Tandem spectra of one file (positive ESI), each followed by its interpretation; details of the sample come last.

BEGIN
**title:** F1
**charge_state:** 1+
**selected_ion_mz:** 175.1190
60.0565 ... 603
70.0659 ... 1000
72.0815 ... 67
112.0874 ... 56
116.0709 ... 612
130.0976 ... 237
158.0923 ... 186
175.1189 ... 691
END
Arginine, NC(N)=NCCCC(N)C(=O)O; C6H14N4O2, [M+H]+. No standard was run. Likely class: Carboxylic acids and derivatives.
Candidates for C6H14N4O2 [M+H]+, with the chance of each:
91% Arginine, NC(N)=NCCCC(N)C(=O)O
9% not listed
Peaks:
70.0659 = C4H8N+
72.0815 = C4H10N+
112.0874 = C5H10N3+ (CH5NO2 lost)
116.0709 = C5H10NO2+ (piece *CCCC(N)C(=O)O)
130.0976 = C5H12N3O+ (CH3NO lost)
158.0923 = C6H12N3O2+ (NH3 lost)
175.1189 = precursor

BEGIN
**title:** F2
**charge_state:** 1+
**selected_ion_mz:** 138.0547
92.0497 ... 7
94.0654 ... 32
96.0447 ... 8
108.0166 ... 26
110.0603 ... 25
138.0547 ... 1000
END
Ion formula C7H8NO2+; adduct and structure open.
Peaks:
92.0497 = C6H6N+ (CH2O2 lost)
94.0654 = C6H8N+ (CO2 lost)
96.0447 = C5H6NO+ (C2H2O lost)
110.0603 = C6H8NO+ (CO lost)
138.0547 = precursor

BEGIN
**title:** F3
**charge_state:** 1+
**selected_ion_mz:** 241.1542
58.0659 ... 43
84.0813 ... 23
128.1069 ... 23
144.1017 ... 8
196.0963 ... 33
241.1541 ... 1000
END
Ion formula C12H21N2O3+; adduct and structure open. Likely class: Carboxylic acids and derivatives.
Candidates, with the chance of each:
30% N,N-dimethyl-prolyl-proline, C[N+]1(C)CCCC1C(=O)N1CCCC1C(=O)O as [M]+
3% CN(C)CCC=CC(=O)N1CCCC1C(=O)O as [M+H]+ (in silico)
67% not listed
Peaks:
58.0659 = C3H8N+
84.0813 = C5H10N+
128.1069 = C7H14NO+
144.1017 = C7H14NO2+ (C5H7NO lost)
196.0963 = C10H14NO3+ (C2H7N lost)
241.1541 = precursor

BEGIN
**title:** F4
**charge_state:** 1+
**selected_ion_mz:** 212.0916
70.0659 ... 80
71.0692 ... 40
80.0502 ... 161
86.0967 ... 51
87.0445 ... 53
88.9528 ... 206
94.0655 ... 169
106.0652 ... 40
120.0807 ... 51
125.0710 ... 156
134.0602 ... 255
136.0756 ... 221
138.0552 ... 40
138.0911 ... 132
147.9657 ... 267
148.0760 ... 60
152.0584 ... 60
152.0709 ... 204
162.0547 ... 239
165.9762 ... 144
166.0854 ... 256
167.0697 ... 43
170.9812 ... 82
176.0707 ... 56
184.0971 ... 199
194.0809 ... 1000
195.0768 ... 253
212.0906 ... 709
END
Ion formula C10H14NO4+; adduct and structure open.
Peaks:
70.0659 = C4H8N+
80.0502 = C5H6N+
87.0445 = C4H7O2+
94.0655 = C6H8N+
106.0652 = C7H8N+
120.0807 = C8H10N+ (C2H4O4 lost)
134.0602 = C8H8NO+ (C2H6O3 lost)
136.0756 = C8H10NO+ (C2H4O3 lost)
138.0552 = C7H8NO2+ (C3H6O2 lost)
138.0911 = C8H12NO+ (C2H2O3 lost)
148.0760 = C9H10NO+ (CH2O2 + H2O lost)
152.0709 = C8H10NO2+ (C2H4O2 lost)
162.0547 = C9H8NO2+ (CH6O2 lost)
166.0854 = C9H12NO2+ (CH2O2 lost)
167.0697 = C9H11O3+ (CH3NO lost)
176.0707 = C10H10NO2+ (2 H2O lost)
184.0971 = C9H14NO3+ (CO lost)
194.0809 = C10H12NO3+ (H2O lost)
212.0906 = precursor

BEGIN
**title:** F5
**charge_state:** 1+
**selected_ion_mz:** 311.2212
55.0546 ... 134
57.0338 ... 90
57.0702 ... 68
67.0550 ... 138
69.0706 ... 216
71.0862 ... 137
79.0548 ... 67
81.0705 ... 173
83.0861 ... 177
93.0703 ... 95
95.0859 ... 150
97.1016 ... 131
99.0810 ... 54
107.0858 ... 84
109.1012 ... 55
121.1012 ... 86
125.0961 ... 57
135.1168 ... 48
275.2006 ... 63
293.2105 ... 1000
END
Ion formula C18H31O4+; adduct and structure open.
Peaks:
55.0546 = C4H7+
57.0338 = C3H5O+
57.0702 = C4H9+
67.0550 = C5H7+
69.0706 = C5H9+
71.0862 = C5H11+
79.0548 = C6H7+
81.0705 = C6H9+
83.0861 = C6H11+
93.0703 = C7H9+
95.0859 = C7H11+
97.1016 = C7H13+
99.0810 = C6H11O+
107.0858 = C8H11+
109.1012 = C8H13+
121.1012 = C9H13+
125.0961 = C8H13O+
135.1168 = C10H15+
275.2006 = C18H27O2+ (2 H2O lost)
293.2105 = C18H29O3+ (H2O lost)

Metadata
Mass spectrometer: Q Exactive Orbitrap
